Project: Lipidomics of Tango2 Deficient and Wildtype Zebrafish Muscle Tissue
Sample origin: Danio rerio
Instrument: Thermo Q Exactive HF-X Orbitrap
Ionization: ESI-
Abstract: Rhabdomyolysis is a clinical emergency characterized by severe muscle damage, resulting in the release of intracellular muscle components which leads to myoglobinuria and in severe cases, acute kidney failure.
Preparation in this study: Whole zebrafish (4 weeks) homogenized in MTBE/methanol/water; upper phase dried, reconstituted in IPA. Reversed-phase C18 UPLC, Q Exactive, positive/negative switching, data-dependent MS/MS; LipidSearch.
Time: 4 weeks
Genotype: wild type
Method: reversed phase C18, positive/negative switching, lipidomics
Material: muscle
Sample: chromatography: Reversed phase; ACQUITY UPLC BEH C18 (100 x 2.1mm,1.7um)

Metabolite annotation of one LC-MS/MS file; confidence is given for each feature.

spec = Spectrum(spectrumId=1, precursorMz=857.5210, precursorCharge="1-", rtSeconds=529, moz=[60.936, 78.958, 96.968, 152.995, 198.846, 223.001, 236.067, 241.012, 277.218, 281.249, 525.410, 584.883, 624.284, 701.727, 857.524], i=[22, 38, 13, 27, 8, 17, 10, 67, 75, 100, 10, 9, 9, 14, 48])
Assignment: Fragment formulas: 281.249 C18H33O2-, 277.218 C18H29O2-, 241.012 C6H10O8P-. phosphatidylinositol; PI 18:1_18:3; C45H79O13P; [M-H]-.

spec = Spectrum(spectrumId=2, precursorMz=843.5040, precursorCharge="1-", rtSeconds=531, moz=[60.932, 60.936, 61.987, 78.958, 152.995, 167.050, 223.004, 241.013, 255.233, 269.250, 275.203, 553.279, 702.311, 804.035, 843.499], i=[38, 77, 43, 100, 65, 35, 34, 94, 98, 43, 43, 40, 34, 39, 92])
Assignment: Peaks explained: 255.233 C16H31O2-, 241.013 C6H10O8P-. Level 3: PI 17:0_18:4 | C44H77O13P | [M-H]-.

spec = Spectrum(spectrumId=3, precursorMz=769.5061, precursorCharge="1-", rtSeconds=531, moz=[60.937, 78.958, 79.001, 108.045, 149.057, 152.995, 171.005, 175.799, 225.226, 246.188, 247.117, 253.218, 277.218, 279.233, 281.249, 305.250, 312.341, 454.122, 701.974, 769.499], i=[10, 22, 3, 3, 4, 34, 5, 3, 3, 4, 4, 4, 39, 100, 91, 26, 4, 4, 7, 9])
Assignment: Fragment formulas: 281.249 C18H33O2-, 279.233 C18H31O2-, 277.218 C18H29O2-. PG 36:4, C42H75O10P, [M-H]-; phosphatidylglycerol (or its isomer BMP) by its class-specific fragments.

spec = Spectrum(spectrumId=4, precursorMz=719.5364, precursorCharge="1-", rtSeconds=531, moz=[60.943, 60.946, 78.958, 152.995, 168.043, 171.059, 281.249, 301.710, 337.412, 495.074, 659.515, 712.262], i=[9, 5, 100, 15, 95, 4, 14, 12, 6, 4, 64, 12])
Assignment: Main product ions: 659.515 C36H72N2O6P-, 281.249 C18H33O2-. Lipid: SM 32:1;O2 (C37H75N2O6P, [M+HCOO]-).

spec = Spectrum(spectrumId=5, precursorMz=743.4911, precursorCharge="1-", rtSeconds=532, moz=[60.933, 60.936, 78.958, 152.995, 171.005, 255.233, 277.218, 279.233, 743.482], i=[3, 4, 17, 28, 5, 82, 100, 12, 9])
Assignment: Fragments: 279.233 C18H31O2-, 277.218 C18H29O2-, 255.233 C16H31O2-. [M-H]- of PG 16:0_18:3, C40H73O10P (rule-based lipid annotation). Chain lengths come from the fragments; sn-positions and double-bond positions are open.

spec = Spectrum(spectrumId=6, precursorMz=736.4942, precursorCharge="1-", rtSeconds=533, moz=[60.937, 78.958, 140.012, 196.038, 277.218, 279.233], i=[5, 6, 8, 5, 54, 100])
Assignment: Fragment formulas: 279.233 C18H31O2-, 277.218 C18H29O2-, 140.012 C2H7NO4P-. Level 3: PE 18:2_18:3 | C41H72NO8P | [M-H]-. Chain lengths come from the fragments; sn-positions and double-bond positions are open.

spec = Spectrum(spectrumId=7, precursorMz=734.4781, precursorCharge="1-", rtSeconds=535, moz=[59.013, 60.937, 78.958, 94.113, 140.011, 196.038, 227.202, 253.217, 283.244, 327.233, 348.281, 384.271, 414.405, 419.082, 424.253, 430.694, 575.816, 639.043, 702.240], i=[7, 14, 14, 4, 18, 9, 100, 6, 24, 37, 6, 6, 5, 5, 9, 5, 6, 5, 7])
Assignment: Assigned ions: 384.271 C28H34N-, 283.244 C21H31-, 196.038 C5H11NO5P-. [M-H]- of PE 14:0_22:6, C41H70NO8P (rule-based lipid annotation).

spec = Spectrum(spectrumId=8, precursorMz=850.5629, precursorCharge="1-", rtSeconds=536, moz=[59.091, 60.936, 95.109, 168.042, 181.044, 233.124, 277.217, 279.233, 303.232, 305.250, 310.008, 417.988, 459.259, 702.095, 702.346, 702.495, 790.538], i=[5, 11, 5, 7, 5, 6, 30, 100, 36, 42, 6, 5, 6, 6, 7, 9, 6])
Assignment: Main product ions: 305.250 C20H33O2-, 279.233 C18H31O2-. Level 3: PC 38:6 | C46H80NO8P | [M+HCOO]-.

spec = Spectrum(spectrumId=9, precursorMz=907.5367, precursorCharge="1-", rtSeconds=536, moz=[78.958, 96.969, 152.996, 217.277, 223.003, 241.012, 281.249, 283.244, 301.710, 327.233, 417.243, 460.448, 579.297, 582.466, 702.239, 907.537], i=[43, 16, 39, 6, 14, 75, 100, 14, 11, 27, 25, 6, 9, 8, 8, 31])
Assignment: Main product ions: 281.249 C18H33O2-, 241.012 C6H10O8P-. PI 18:1_22:6, C49H81O13P, [M-H]-; phosphatidylinositol by its class-specific fragments.

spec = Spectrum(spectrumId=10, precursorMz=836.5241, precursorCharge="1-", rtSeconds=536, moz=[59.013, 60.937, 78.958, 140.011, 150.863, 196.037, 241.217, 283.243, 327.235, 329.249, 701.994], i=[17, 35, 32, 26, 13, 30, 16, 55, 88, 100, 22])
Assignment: Fragments: 329.249 C22H33O2-, 327.235 C22H31O2-. Fragments are those of a phosphatidylethanolamine. Mass fits PE 22:5_22:6, C49H76NO8P, as [M-H]-. Chain lengths come from the fragments; sn-positions and double-bond positions are open.

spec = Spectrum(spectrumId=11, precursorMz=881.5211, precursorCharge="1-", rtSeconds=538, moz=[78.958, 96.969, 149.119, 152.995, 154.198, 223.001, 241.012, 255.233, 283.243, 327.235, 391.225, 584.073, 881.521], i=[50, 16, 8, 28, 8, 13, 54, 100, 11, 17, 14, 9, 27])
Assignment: Assigned ions: 327.235 C22H31O2-, 255.233 C16H31O2-, 241.012 C6H10O8P-. Fragments are those of a phosphatidylinositol. Mass fits PI 16:0_22:6, C47H79O13P, as [M-H]-.

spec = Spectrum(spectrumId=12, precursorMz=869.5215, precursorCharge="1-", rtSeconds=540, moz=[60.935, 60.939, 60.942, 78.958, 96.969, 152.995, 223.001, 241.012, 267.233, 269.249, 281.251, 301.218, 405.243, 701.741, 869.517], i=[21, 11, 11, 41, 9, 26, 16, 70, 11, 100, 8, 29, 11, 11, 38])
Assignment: Fragment formulas: 405.243 C20H38O6P-, 301.218 C20H29O2-, 281.251 C18H33O2-, 269.249 C17H33O2-, 241.012 C6H10O8P-, 223.001 C6H8O7P-. Level 3: PI 17:0_20:5 | C46H79O13P | [M-H]-.

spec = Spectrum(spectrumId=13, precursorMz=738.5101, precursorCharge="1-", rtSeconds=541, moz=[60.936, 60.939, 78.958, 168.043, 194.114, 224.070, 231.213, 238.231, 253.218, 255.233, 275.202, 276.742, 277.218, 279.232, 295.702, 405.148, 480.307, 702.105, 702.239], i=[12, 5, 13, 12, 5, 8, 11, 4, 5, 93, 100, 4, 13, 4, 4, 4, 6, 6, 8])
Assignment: Fragments: 277.218 C18H29O2-, 275.202 C18H27O2-, 255.233 C16H31O2-, 231.213 C17H27-. Likely formula C41H74NO8P ([M-H]-, ion C41H73NO8P-). Likely class: Glycerophospholipids.
Chance of each structure for C41H74NO8P [M-H]-: 20% CCC=CCC=CCC=CCC=CCCCCC(=O)OC(COC(=O)CCCCCCCCCCCCCCC)COP(=O)(O)OCCN(C)C; 19% CCC=CCC=CCC=CCC=CCCCCC(=O)OCC(COP(=O)(O)OCCN(C)C)OC(=O)CCCCCCCCCCCCCCC; 61% not listed

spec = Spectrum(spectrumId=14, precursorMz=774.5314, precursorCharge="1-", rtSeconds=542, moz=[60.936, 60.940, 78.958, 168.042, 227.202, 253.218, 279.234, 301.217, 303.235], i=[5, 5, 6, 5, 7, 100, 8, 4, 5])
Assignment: Peaks explained: 279.234 C18H31O2-, 253.218 C16H29O2-, 227.202 C14H27O2-. [M+HCOO]- of PC 32:2, C40H76NO8P.

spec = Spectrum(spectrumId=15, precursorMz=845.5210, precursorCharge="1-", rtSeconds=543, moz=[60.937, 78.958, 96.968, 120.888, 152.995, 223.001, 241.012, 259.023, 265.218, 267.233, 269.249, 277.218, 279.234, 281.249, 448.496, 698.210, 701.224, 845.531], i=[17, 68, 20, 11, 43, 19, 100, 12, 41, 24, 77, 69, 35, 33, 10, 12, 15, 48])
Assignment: Fragments: 277.218 C18H29O2-, 265.218 C17H29O2-. Lipid: PI 35:3 (C44H79O13P, [M-H]-).

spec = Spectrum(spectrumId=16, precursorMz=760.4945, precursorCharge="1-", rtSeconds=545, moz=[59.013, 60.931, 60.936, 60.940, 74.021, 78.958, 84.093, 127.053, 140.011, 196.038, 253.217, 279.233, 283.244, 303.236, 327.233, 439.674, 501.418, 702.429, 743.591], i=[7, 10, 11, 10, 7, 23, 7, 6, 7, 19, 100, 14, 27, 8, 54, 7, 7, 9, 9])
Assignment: Assigned ions: 327.233 C15H36O5P-, 283.244 C21H31-, 253.217 C16H29O2-, 196.038 C5H11NO5P-. PE 16:1_22:6, C43H72NO8P, [M-H]-; phosphatidylethanolamine by its class-specific fragments. Chain lengths come from the fragments; sn-positions and double-bond positions are open.

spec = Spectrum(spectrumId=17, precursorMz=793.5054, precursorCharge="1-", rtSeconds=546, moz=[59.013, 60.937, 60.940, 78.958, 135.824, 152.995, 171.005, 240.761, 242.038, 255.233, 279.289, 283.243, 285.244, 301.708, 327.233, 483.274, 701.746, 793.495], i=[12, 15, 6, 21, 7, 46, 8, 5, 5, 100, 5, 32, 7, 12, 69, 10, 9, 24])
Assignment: Fragments: 483.274 C22H44O9P-, 255.233 C16H31O2-. phosphatidylglycerol (or its isomer BMP); PG 16:0_22:6; C44H75O10P; [M-H]-.

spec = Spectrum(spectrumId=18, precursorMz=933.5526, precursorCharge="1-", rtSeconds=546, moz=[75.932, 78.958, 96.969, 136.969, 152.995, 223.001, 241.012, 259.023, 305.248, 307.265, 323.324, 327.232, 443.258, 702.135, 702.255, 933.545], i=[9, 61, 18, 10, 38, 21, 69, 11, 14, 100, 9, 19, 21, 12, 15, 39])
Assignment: Assigned ions: 443.258 C23H40O6P-, 307.265 C20H35O2-, 241.012 C6H10O8P-. Head-group and chain ions give phosphatidylinositol: PI 20:2_22:6, C51H83O13P, [M-H]-.

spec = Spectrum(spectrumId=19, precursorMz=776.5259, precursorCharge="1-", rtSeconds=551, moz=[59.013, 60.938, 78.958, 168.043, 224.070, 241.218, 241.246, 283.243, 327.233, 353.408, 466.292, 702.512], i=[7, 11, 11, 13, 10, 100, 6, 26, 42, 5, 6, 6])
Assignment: Assigned ions: 327.233 C15H36O5P-, 241.218 C15H29O2-. Likely formula C44H76NO8P ([M-H]-, ion C44H75NO8P-).
Chance of each structure for C44H76NO8P [M-H]-: 18% CCC=CCC=CCC=CCC=CCC=CCC=CCCC(=O)OCC(COP(=O)(O)OCCN(C)C)OC(=O)CCCCCCCCCCCCCC; 17% CCC=CCC=CCC=CCC=CCC=CCC=CCCC(=O)OC(COC(=O)CCCCCCCCCCCCCC)COP(=O)(O)OCCN(C)C; 65% not listed

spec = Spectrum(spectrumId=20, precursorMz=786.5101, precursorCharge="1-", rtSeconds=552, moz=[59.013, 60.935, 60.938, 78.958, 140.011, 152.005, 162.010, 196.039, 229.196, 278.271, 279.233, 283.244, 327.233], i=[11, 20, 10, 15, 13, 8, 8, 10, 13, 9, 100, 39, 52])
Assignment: Assigned ions: 283.244 C21H31-, 279.233 C18H31O2-, 196.039 C5H11NO5P-. Head-group and chain ions give phosphatidylethanolamine: PE 18:2_22:6, C45H74NO8P, [M-H]-.
